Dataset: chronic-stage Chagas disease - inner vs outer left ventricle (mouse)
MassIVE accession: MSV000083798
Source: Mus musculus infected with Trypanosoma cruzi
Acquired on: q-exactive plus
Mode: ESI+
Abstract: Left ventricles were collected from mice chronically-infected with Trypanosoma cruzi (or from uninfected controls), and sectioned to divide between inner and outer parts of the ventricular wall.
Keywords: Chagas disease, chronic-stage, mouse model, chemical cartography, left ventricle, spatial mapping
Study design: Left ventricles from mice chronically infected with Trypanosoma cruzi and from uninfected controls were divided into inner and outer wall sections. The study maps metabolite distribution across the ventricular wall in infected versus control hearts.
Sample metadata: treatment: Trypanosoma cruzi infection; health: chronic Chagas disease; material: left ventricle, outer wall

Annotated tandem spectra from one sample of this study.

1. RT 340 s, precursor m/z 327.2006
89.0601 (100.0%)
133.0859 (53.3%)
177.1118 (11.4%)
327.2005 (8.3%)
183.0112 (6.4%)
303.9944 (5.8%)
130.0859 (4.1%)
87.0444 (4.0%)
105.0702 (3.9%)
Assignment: Best structure, with high confidence: heptaethylene glycol, OCCOCCOCCOCCOCCOCCOCCO (C14H30O8, [M+H]+). Class: Organooxygen compounds.
Peak assignments: m/z 327.2005 C14H31O8+ precursor; m/z 89.0601 C4H9O2+
Structure candidates for C14H30O8 [M+H]+, most likely first: heptaethylene glycol, OCCOCCOCCOCCOCCOCCOCCO (96%); none of these (4%)

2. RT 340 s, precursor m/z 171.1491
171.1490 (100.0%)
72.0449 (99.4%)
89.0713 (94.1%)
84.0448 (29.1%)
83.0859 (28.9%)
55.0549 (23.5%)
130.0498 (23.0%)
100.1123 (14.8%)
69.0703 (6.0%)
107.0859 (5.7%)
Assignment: Likely formula C9H18N2O ([M+H]+, ion C9H19N2O+).
Peak assignments: m/z 171.1490 C9H19N2O+ precursor; m/z 107.0859 C8H11+; m/z 100.1123 C6H14N+; m/z 89.0713 C3H9N2O+; m/z 84.0448 C4H6NO+; m/z 83.0859 C6H11+; m/z 72.0449 C3H6NO+; m/z 69.0703 C5H9+; m/z 55.0549 C4H7+
Structure candidates for C9H18N2O [M+H]+, most likely first: 3-Cyclohexyl-1,1-dimethylurea, CN(C)C(=O)NC1CCCCC1 (10%); none of these (90%)

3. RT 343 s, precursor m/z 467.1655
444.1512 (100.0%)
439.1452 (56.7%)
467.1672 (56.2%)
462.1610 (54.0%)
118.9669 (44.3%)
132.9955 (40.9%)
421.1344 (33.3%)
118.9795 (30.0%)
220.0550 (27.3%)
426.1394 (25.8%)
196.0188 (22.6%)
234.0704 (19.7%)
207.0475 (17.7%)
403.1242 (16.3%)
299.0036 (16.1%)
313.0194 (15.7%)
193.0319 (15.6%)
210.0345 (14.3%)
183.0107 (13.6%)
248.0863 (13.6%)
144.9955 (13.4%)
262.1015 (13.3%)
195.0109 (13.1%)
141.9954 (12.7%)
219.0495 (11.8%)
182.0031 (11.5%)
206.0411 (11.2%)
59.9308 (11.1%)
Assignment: No annotation.

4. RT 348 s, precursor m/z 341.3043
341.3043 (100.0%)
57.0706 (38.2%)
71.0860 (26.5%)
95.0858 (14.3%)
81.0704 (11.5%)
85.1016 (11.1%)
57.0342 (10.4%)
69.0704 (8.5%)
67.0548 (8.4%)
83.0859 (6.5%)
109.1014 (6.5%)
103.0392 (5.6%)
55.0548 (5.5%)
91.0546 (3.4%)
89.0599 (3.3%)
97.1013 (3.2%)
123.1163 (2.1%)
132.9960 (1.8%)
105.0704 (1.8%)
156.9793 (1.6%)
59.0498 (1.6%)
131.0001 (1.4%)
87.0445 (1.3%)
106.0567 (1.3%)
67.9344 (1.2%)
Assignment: Ion formula C21H41O3+; adduct and structure open. Class: Glycerolipids.
Peak assignments: m/z 341.3043 C21H41O3+ precursor; m/z 123.1163 C9H15+; m/z 109.1014 C8H13+; m/z 105.0704 C8H9+; m/z 103.0392 C4H7O3+; m/z 97.1013 C7H13+; m/z 95.0858 C7H11+; m/z 91.0546 C7H7+; m/z 85.1016 C6H13+; m/z 83.0859 C6H11+; m/z 81.0704 C6H9+; m/z 71.0860 C5H11+; m/z 69.0704 C5H9+; m/z 67.0548 C5H7+; m/z 59.0498 C3H7O+; m/z 57.0706 C4H9+; m/z 57.0342 C3H5O+; m/z 55.0548 C4H7+

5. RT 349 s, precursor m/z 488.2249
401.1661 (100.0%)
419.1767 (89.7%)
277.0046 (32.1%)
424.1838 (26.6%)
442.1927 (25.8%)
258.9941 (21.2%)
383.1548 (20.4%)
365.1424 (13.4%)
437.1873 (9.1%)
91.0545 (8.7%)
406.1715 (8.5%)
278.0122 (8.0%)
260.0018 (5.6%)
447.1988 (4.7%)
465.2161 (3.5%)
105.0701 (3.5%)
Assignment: No confident match or formula.

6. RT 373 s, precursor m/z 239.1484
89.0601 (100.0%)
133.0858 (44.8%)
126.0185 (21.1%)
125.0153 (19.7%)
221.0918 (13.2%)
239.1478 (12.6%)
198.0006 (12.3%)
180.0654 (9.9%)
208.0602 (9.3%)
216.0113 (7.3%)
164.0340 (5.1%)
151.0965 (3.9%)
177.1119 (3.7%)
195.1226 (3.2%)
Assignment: Ion formula C10H23O6+; adduct and structure open. May be an in-source fragment.
Peak assignments: m/z 239.1478 C10H23O6+ precursor; m/z 89.0601 C4H9O2+

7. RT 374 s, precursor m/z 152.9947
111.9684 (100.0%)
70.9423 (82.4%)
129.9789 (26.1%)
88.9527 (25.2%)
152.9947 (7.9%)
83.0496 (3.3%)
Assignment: Unknown.

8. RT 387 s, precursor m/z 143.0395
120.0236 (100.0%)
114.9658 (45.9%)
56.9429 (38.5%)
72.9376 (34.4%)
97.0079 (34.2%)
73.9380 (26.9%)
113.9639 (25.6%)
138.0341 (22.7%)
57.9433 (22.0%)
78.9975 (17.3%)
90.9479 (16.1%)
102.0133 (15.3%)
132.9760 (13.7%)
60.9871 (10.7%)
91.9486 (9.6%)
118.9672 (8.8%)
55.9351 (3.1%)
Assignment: No confident match or formula.

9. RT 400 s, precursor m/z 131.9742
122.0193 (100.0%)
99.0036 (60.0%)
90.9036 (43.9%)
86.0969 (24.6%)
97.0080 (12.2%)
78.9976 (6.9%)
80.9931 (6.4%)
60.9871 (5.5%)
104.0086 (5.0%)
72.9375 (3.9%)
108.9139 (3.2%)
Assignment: No confident match or formula.

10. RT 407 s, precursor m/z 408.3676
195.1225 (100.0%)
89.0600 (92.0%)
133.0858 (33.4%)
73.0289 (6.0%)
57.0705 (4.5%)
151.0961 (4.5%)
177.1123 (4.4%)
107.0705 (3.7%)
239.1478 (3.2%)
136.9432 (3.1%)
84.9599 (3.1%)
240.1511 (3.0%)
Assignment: Likely formula C22H46O5 ([M+NH4]+, ion C22H50NO5+). Class: Organooxygen compounds.
Peak assignments: m/z 195.1225 C8H19O5+; m/z 151.0961 C6H15O4+; m/z 73.0289 C3H5O2+; m/z 57.0705 C4H9+
Structure candidates for C22H46O5 [M+NH4]+, most likely first: 2-[2-[2-(2-tetradecoxyethoxy)ethoxy]ethoxy]ethanol, CCCCCCCCCCCCCCOCCOCCOCCOCCO (54%); none of these (46%)

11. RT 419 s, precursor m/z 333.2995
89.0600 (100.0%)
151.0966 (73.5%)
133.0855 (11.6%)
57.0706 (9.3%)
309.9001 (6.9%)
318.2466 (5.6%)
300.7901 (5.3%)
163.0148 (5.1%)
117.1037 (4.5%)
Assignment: Likely formula C19H40O4 ([M+H]+, ion C19H41O4+). Class: Organooxygen compounds.
Peak assignments: m/z 151.0966 C6H15O4+; m/z 57.0706 C4H9+
Structure candidates for C19H40O4 [M+H]+, most likely first: 2-[2-(2-tridecoxyethoxy)ethoxy]ethanol, CCCCCCCCCCCCCOCCOCCOCCO (56%); none of these (44%)
